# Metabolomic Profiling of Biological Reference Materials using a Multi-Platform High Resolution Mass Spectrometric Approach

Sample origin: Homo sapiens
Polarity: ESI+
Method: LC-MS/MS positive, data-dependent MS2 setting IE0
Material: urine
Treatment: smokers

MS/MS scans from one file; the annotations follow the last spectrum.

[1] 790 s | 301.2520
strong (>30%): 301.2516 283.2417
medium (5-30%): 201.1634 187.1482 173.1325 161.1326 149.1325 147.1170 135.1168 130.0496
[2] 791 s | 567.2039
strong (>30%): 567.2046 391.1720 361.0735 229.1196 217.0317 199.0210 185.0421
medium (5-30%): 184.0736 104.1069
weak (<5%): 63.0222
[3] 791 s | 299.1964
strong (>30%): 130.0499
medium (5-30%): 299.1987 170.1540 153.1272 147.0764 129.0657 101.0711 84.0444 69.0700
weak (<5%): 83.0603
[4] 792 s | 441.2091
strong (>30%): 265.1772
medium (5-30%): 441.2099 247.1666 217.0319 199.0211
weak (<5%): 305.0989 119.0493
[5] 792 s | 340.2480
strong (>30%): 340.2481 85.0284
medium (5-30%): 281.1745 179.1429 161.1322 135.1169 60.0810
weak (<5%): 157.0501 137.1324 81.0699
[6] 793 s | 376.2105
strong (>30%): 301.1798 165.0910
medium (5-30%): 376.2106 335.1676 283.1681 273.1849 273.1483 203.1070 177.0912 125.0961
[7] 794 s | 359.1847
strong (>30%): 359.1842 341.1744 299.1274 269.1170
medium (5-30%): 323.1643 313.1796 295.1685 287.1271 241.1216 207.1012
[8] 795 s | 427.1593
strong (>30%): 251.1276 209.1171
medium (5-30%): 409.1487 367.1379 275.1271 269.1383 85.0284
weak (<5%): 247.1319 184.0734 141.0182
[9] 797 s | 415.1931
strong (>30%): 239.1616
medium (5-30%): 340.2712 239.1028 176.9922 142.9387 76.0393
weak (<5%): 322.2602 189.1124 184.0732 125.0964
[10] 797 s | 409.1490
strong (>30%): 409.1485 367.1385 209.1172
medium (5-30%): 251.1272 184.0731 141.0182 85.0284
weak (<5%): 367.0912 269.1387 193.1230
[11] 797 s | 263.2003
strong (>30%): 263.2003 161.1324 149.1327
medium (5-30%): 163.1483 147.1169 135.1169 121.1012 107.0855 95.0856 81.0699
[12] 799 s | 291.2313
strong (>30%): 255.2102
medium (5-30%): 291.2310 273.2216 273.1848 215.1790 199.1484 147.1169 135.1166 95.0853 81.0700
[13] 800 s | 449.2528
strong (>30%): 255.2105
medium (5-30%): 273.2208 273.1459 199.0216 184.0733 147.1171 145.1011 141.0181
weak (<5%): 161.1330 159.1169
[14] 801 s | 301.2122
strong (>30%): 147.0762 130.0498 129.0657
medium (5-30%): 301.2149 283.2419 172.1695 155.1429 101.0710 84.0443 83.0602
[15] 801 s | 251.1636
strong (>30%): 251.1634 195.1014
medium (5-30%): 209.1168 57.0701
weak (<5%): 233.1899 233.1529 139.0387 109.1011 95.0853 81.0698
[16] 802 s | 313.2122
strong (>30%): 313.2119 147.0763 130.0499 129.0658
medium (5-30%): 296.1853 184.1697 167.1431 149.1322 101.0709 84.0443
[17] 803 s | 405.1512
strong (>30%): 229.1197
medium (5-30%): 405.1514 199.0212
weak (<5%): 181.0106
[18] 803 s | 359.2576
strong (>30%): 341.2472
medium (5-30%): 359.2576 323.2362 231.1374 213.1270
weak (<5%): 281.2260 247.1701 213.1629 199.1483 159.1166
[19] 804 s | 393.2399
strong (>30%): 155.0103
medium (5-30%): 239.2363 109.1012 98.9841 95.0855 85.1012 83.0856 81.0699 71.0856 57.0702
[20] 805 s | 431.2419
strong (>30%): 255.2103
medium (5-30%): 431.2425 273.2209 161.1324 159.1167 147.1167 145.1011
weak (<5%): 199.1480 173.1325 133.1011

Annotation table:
1 (301.2520): Composition C21H33O+; not identified further. Likely class: Steroids and steroid derivatives.
2 (567.2039): C25H36NaO13+; most likely C25H36O13 as [M+Na]+. No structure assigned.
3 (299.1964): Fragment formulas: 170.1540 C10H20NO+, 153.1272 C10H17O+, 147.0764 C5H11N2O3+, 130.0499 C5H8NO3+, 129.0657 C5H9N2O2+, 84.0444 C4H6NO+. Composition C15H27N2O4+; not identified further. Likely class: Carboxylic acids and derivatives. Confidence 1.00.
4 (441.2091): Assigned ions: 265.1772 C14H26NaO3+, 247.1666 C14H24NaO2+. C20H34NaO9+; most likely C20H34O9 as [M+Na]+. No structure assigned. Confidence 0.96.
5 (340.2480): Fragments are those of a acylcarnitine. Mass fits CAR 12:2, C19H33NO4, as [M+H]+. Double-bond position and branching are not determined.
6 (376.2105): Composition C21H30NO5+; not identified further.
7 (359.1847): Fragments: 341.1744 C21H25O4+, 299.1274 C18H19O4+, 269.1170 C17H17O3+. Composition C21H27O5+; not identified further. Confidence 0.99.
8 (427.1593): Peaks explained: 251.1276 C14H19O4+, 209.1171 C12H17O3+. Composition C20H27O10+; not identified further. Confidence 0.98.
9 (415.1931): C18H32NaO9+; most likely C18H32O9 as [M+Na]+. No structure assigned.
10 (409.1490): Composition C20H25O9+; not identified further. This ion alone may not settle the call. Possibly an in-source product of 8.
11 (263.2003): Composition C17H27O2+; not identified further.
12 (291.2313): Fragments: 255.2102 C19H27+, 215.1790 C16H23+, 81.0700 C6H9+. C19H31O2+; most likely C19H30O2 as [M+H]+. No structure assigned. Confidence 0.91.
Chance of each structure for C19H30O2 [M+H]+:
Androsterone, CC12CCC3C(CCC4CC(O)CCC43C)C1CCC2=O, p=23%
CC12CCC(O)CC1CCC1C3CCC(=O)CC3CCC12, p=6%
3-Hydroxyandrostan-16-one, CC12CCC3C(CCC4CC(O)CCC43C)C1CC(=O)C2, p=6%
CC12CCC3C(CCC4(C)C(=O)CCC34)C1CCC(O)C2, p=3%
none of these, p=62%
13 (449.2528): Composition C25H37O7+; not identified further.
Chance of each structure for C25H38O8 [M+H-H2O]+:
Androsterone glucuronide, CC12CCC3C(CCC4CC(OC5OC(C(=O)O)C(O)C(O)C5O)CCC43C)C1CCC2=O, p=30%
5alpha-dihydrotestosterone 17-O-(beta-glucuronate), CC12CCC(=O)CC1CCC1C2CCC2(C)C(OC3OC(C(=O)O)C(O)C(O)C3O)CCC12, p=12%
none of these, p=58%
14 (301.2122): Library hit: Gln-C10:0; C15H28N2O4; [M+H]+; CCCCCCCCCC(=O)NC(CCC(N)=O)C(=O)O.
15 (251.1636): Composition C15H23O3+; not identified further.
16 (313.2122): Assigned ions: 296.1853 C16H26NO4+, 167.1431 C11H19O+, 147.0763 C5H11N2O3+, 130.0499 C5H8NO3+, 129.0658 C5H9N2O2+, 101.0709 C4H9N2O+. Composition C16H29N2O4+; not identified further. Likely class: Carboxylic acids and derivatives. Confidence 1.00.
17 (405.1512): Main product ions: 229.1197 C13H18NaO2+, 199.0212 C6H8NaO6+, 181.0106 C6H6NaO5+. C19H26NaO8+; most likely C19H26O8 as [M+Na]+. No structure assigned. Likely class: Organooxygen compounds. Confidence 0.99.
Chance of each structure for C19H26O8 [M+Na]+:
CC(C)Cc1ccc(C(C)C(=O)OC2OC(C(=O)O)C(O)C(O)C2O)cc1, p=48%
none of these, p=52%
18 (359.2576): Composition C23H35O3+; not identified further. Likely class: Steroids and steroid derivatives.
19 (393.2399): Composition C19H38O6P+; not identified further. Likely class: Glycerophospholipids.
Chance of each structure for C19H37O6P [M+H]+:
CPA(16:0/0:0), CCCCCCCCCCCCCCCC(=O)OCC1COP(=O)(O)O1, p=30%
none of these, p=70%
20 (431.2419): Composition C25H35O6+; not identified further. Likely class: Steroids and steroid derivatives.
Chance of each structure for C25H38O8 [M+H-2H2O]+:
Androsterone glucuronide, CC12CCC3C(CCC4CC(OC5OC(C(=O)O)C(O)C(O)C5O)CCC43C)C1CCC2=O, p=30%
none of these, p=70%
